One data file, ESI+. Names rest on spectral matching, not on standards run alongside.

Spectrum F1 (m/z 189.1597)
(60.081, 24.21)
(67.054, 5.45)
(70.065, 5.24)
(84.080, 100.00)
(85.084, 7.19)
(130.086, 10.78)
[M+H]+ of Nepsilon,nepsilon,nepsilon-trimethyllysine (C9H20N2O2); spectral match. C[N+](C)(C)CCCCC(N)C(=O)[O-]. (Organic acids and derivatives > Carboxylic acids and derivatives). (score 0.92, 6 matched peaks). Observed at 549 s. Energy setting: 35.
Peak assignments: 60.081: C3H10N+ protonated trimethylamine; 67.054: C5H7+; 84.080: C5H10N+; 130.086: C6H12NO2+ (C3H9N lost)

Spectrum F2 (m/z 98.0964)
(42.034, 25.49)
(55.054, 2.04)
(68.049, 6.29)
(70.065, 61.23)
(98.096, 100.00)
Ion formula C6H12N+; adduct and structure open. Confidence 1.00. Observed at 549 s. Energy setting: 35.
Peak assignments: 42.034: C2H4N+ (C4H8 lost); 68.049: C4H6N+ (C2H6 lost); 70.065: C4H8N+ (C2H4 lost); 98.096: precursor

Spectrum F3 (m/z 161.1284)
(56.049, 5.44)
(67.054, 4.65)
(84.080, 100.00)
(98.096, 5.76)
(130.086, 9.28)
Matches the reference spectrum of N-Methyllysine. Formula C7H16N2O2, ion [M+H]+, structure CNCCCCC(N)C(=O)O. (Carboxylic acids and derivatives). Observed at 548 s. Energy setting: 35.
Peak assignments: 56.049: C3H6N+; 67.054: C5H7+ (C2H10N2O2 lost); 84.080: C5H10N+ (C2H7NO2 lost); 98.096: C6H12N+ (CH5NO2 lost); 130.086: C6H12NO2+ (CH5N lost)

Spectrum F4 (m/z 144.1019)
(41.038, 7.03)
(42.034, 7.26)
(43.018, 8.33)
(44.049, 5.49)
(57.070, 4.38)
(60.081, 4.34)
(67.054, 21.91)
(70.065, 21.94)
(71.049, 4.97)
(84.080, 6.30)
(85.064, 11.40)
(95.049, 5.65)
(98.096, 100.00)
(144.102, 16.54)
Ion formula C7H14NO2+; adduct and structure open. Likely class: Carboxylic acids and derivatives. Confidence 1.00. Observed at 550 s. Energy setting: 35.
Peak assignments: 41.038: C3H5+; 42.034: C2H4N+; 43.018: C2H3O+; 44.049: C2H6N+; 57.070: C4H9+ (C3H5NO2 lost); 60.081: C3H10N+ (C4H4O2 lost); 67.054: C5H7+ (C2H7NO2 lost); 70.065: C4H8N+ (C3H6O2 lost); 71.049: C4H7O+ (C3H7NO lost); 84.080: C5H10N+ (C2H4O2 lost); 85.064: C5H9O+ (C2H5NO lost); 95.049: C6H7O+ (CH7NO lost); 98.096: C6H12N+ (CH2O2 lost); 144.102: precursor

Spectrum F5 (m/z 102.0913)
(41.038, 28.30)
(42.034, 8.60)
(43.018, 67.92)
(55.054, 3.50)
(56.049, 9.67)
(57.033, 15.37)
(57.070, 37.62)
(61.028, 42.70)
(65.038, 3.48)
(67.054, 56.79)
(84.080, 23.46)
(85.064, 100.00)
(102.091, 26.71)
Ion formula C5H12NO+; adduct and structure open. May be an in-source fragment. Confidence 1.00. Observed at 557 s. Energy setting: 35.
Peak assignments: 41.038: C3H5+ (C2H7NO lost); 42.034: C2H4N+ (C3H8O lost); 43.018: C2H3O+ (C3H9N lost); 56.049: C3H6N+ (C2H6O lost); 57.033: C3H5O+ (C2H7N lost); 57.070: C4H9+ (CH3NO lost); 67.054: C5H7+ (H2O + NH3 lost); 84.080: C5H10N+ (H2O lost); 85.064: C5H9O+ (NH3 lost); 102.091: precursor

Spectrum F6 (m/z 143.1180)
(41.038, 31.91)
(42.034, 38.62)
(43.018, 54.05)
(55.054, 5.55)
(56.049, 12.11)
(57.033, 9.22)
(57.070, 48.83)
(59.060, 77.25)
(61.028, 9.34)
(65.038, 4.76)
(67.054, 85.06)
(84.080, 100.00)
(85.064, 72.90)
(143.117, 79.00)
Ion formula C7H15N2O+; adduct and structure open. Confidence 0.99. Observed at 546 s. Energy setting: 35.
Peak assignments: 41.038: C3H5+; 42.034: C2H4N+; 43.018: C2H3O+; 55.054: C4H7+ (C3H8N2O lost); 56.049: C3H6N+ (C4H9NO lost); 57.033: C3H5O+ (C4H10N2 lost); 57.070: C4H9+ (C3H6N2O lost); 59.060: C2H7N2+ (C5H8O lost); 65.038: C5H5+ (C2H10N2O lost); 67.054: C5H7+ (C2H8N2O lost); 84.080: C5H10N+ (C2H5NO lost); 85.064: C5H9O+ (C2H6N2 lost); 143.117: precursor

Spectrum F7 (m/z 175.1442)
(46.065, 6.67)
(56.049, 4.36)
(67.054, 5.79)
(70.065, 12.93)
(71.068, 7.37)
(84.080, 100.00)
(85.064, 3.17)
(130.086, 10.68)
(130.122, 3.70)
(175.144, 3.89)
Level 2: N6,N6-Dimethyllysine | C8H18N2O2 | [M+H]+ | CN(C)CCCCC(N)C(=O)O. Class: Organic acids and derivatives / Carboxylic acids and derivatives. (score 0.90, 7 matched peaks). Observed at 547 s. Energy setting: 35.
Peak assignments: 46.065: C2H8N+; 56.049: C3H6N+; 67.054: C5H7+; 84.080: C5H10N+ (C3H9NO2 lost); 85.064: C5H9O+ (C3H10N2O lost); 130.086: C6H12NO2+ (C2H7N lost); 130.122: C7H16NO+ (CH3NO lost); 175.144: precursor

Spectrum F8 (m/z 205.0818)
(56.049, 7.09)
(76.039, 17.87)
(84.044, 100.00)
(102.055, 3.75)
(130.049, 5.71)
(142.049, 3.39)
[M+H]+ of Glutamylglycine (C7H12N2O5); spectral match. NC(CCC(=O)NCC(=O)O)C(=O)O No standard was run, so an isomer is possible. Class: Organic acids and derivatives > Carboxylic acids and derivatives. Observed at 548 s. Energy setting: 35.
Peak assignments: 56.049: C3H6N+; 76.039: C2H6NO2+; 84.044: C4H6NO+; 102.055: C4H8NO2+ (piece *CCC(N)C(=O)O); 130.049: C5H8NO3+ (C2H5NO2 lost); 142.049: C6H8NO3+ (CH5NO2 lost)

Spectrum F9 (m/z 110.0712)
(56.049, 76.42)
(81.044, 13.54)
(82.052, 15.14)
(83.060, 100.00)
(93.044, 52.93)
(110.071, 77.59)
Ion formula C5H8N3+; adduct and structure open. May be an in-source fragment. Confidence 1.00. Observed at 537 s. Energy setting: 35.
Peak assignments: 56.049: C3H6N+ (C2H2N2 lost); 81.044: C4H5N2+ (CH3N lost); 83.060: C4H7N2+ (HCN lost); 93.044: C5H5N2+ (NH3 lost); 110.071: precursor

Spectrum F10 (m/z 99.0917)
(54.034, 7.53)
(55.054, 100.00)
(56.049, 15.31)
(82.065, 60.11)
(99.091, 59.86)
Ion formula C5H11N2+; adduct and structure open. Likely class: Organonitrogen compounds. Confidence 1.00. Observed at 558 s. Energy setting: 35.
Peak assignments: 54.034: C3H4N+ (C2H7N lost); 55.054: C4H7+ (CH4N2 lost); 56.049: C3H6N+ (C2H5N lost); 82.065: C5H8N+ (NH3 lost); 99.091: precursor
Ranked candidates for C5H10N2 [M+H]+: 5-aminopentanenitrile, N#CCCCCN 0.44; none of these 0.56

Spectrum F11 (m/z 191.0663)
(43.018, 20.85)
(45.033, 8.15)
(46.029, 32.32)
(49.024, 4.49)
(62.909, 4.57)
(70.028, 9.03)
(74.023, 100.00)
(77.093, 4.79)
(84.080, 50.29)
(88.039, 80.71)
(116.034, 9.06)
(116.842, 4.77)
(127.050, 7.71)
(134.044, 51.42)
Likely formula C6H10N2O5 ([M+H]+, ion C6H11N2O5+). Likely class: Carboxylic acids and derivatives. Confidence 0.97. Observed at 558 s. Energy setting: 35.
Peak assignments: 43.018: C2H3O+; 45.033: C2H5O+; 46.029: CH4NO+; 70.028: C3H4NO+; 74.023: C2H4NO2+; 84.080: C5H10N+; 88.039: C3H6NO2+; 116.034: C4H6NO3+ (C2H5NO2 lost); 127.050: C5H7N2O2+ (CH2O2 + H2O lost); 134.044: C4H8NO4+ (C2H3NO lost)
Ranked candidates for C6H10N2O5 [M+H]+: Glycyl-dl-aspartic acid, NCC(=O)NC(CC(=O)O)C(=O)O 0.23; 2-amino-4-(2-aminoacetyl)oxy-4-oxobutanoic acid, NCC(=O)OC(=O)CC(N)C(=O)O 0.10; none of these 0.67

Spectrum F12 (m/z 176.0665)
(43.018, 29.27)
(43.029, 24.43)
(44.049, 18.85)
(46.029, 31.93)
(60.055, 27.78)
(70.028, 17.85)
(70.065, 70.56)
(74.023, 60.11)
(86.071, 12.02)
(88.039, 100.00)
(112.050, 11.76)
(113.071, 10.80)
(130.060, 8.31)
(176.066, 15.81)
Formula C5H9N3O4, ion [M+H]+. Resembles Guanidinosuccinate (N=C(N)NC(CC(=O)O)C(=O)O) but not peak for peak; possibly an isomer. Belongs to Organic acids and derivatives > Carboxylic acids and derivatives. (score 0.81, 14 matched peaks). Observed at 542 s. Energy setting: 35.
Peak assignments: 43.018: C2H3O+; 44.049: C2H6N+; 46.029: CH4NO+; 70.028: C3H4NO+; 70.065: C4H8N+; 74.023: C2H4NO2+; 86.071: C3H8N3+ (C2H2O4 lost); 88.039: C3H6NO2+ (C2H4N2O2 lost); 112.050: C4H6N3O+ (CH2O2 + H2O lost); 130.060: C4H8N3O2+ (CH2O2 lost); 176.066: precursor

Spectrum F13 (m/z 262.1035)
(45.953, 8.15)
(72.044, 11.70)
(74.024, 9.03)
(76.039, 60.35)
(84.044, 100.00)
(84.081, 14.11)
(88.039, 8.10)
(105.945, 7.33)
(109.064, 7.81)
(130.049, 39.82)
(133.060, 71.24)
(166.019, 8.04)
Likely formula C9H15N3O6 ([M+H]+, ion C9H16N3O6+). Likely class: Carboxylic acids and derivatives. Confidence 0.98. Observed at 553 s. Energy setting: 35.
Peak assignments: 72.044: C3H6NO+; 74.024: C2H4NO2+; 76.039: C2H6NO2+; 84.044: C4H6NO+; 84.081: C5H10N+; 88.039: C3H6NO2+; 109.064: C7H9O+; 130.049: C5H8NO3+; 133.060: C4H9N2O3+
Ranked candidates for C9H15N3O6 [M+H]+: NC(CCC(=O)NCC(=O)NCC(=O)O)C(=O)O 0.45; none of these 0.55

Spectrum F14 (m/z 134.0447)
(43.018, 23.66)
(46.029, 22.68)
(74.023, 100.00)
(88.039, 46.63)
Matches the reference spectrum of Aspartic acid. Formula C4H7NO4, ion [M+H]+, structure NC(CC(=O)O)C(=O)O. Class: Organic acids and derivatives > Carboxylic acids and derivatives. Observed at 543 s. Energy setting: 35.
Peak assignments: 43.018: C2H3O+ (C2H5NO3 lost); 46.029: CH4NO+ (C3H4O3 lost); 74.023: C2H4NO2+ (C2H4O2 lost); 88.039: C3H6NO2+ (CH2O2 lost)

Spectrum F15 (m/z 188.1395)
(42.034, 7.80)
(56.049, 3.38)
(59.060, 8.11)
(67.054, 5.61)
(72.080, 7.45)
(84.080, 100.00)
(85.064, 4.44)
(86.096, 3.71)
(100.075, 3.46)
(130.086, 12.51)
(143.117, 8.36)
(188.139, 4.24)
Putatively NIL (C8H17N3O2, [M+H]+): CC(N)=NCCCCC(N)C(=O)O. Belongs to Organic acids and derivatives / Carboxylic acids and derivatives. Observed at 544 s. Energy setting: 35.
Peak assignments: 42.034: C2H4N+; 56.049: C3H6N+; 59.060: C2H7N2+; 67.054: C5H7+; 84.080: C5H10N+; 85.064: C5H9O+; 86.096: C5H12N+; 130.086: C6H12NO2+ (piece *CCCCC(N)C(=O)O); 143.117: C7H15N2O+ (CH3NO lost); 188.139: precursor

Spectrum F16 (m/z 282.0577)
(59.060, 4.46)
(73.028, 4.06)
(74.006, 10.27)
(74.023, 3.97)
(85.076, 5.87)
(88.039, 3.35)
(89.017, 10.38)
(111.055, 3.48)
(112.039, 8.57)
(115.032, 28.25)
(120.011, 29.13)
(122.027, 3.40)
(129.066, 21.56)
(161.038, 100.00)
Likely formula C8H15N3O4S2 ([M+H]+, ion C8H16N3O4S2+). Likely class: Carboxylic acids and derivatives. Confidence 0.99. Observed at 554 s. Energy setting: 35.
Peak assignments: 59.060: C2H7N2+; 73.028: C3H5O2+; 74.006: C2H4NS+; 85.076: C4H9N2+; 89.017: C2H5N2S+; 112.039: C5H6NO2+; 115.032: C4H7N2S+; 120.011: C3H6NO2S+; 129.066: C5H9N2O2+; 161.038: C5H9N2O2S+
Ranked candidates for C8H15N3O4S2 [M+H]+: CC(N)=NC(CSSCC(N)C(=O)O)C(=O)O (in silico) 0.18; NC=CC(N)(CSSCC(N)C(=O)O)C(=O)O 0.06; none of these 0.76

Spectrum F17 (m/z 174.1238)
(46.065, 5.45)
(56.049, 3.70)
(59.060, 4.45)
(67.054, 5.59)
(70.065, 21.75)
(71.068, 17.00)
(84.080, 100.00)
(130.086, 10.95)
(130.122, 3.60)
Likely formula C7H15N3O2 ([M+H]+, ion C7H16N3O2+). Likely class: Carboxylic acids and derivatives. Confidence 0.78. Observed at 548 s. Energy setting: 35.
Peak assignments: 46.065: C2H8N+; 59.060: C2H7N2+; 67.054: C5H7+; 70.065: C4H8N+; 84.080: C5H10N+ (C2H6N2O2 lost); 130.086: C6H12NO2+ (CH4N2 lost)
Ranked candidates for C7H15N3O2 [M+H]+: Indospicine, N=C(N)CCCCC(N)C(=O)O 0.08; NIO, CC(=N)NCCCC(N)C(=O)O 0.05; none of these 0.87

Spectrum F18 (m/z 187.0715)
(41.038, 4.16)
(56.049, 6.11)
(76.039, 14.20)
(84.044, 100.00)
Ion formula C7H11N2O4+; adduct and structure open. Confidence 1.00. Observed at 549 s. Energy setting: 35.
Peak assignments: 41.038: C3H5+; 56.049: C3H6N+; 76.039: C2H6NO2+; 84.044: C4H6NO+
Ranked candidates: NC(CCC(=O)O)C(=O)NCC(=O)O as [M+H-H2O]+ 0.12; Pyroglutamylglycine, O=C(O)CNC(=O)C1CCC(O)=N1 as [M+H]+ 0.08; none of these 0.80

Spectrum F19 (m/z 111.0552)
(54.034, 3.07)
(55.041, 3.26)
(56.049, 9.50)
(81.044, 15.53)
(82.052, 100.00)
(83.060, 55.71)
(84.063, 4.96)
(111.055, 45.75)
Likely formula C5H6N2O ([M+H]+, ion C5H7N2O+). Likely class: Azoles. Confidence 1.00. Observed at 540 s. Energy setting: 35.
Peak assignments: 56.049: C3H6N+ (C2HNO lost); 81.044: C4H5N2+ (CH2O lost); 83.060: C4H7N2+ (CO lost); 111.055: precursor
Ranked candidates for C5H6N2O [M+H]+: Imidazole-4-acetaldehyde, O=CCc1c[nH]cn1 0.49; none of these 0.51

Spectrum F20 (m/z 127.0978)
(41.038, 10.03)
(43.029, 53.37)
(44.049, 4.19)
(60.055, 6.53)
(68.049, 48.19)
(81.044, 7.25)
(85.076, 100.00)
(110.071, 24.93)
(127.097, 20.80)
Likely formula C5H10N4 ([M+H]+, ion C5H11N4+). Likely class: Organonitrogen compounds. Confidence 0.98. Observed at 557 s. Energy setting: 35.
Peak assignments: 41.038: C3H5+ (C2H6N4 lost); 44.049: C2H6N+ (C3H5N3 lost); 68.049: C4H6N+ (CH5N3 lost); 81.044: C4H5N2+ (CH6N2 lost); 85.076: C4H9N2+ (CH2N2 lost); 110.071: C5H8N3+ (NH3 lost); 127.097: precursor
Ranked candidates for C5H10N4 [M+H]+: 2-(3-cyanopropyl)guanidine, N#CCCCN=C(N)N 0.50; CC1CC=NN1C(=N)N (in silico) 0.03; none of these 0.47

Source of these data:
Species: Homo sapiens
MS platform: Thermo Orbitrap Fusion Lumos Tribrid
Study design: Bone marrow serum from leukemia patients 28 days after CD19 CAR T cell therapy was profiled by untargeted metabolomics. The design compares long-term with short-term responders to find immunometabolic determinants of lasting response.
Time: day 28 after CAR T infusion
Clinical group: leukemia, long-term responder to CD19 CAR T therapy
Method: HILIC positive
Treatment: CD19 CAR T cell therapy
Material: bone marrow serum
Dataset: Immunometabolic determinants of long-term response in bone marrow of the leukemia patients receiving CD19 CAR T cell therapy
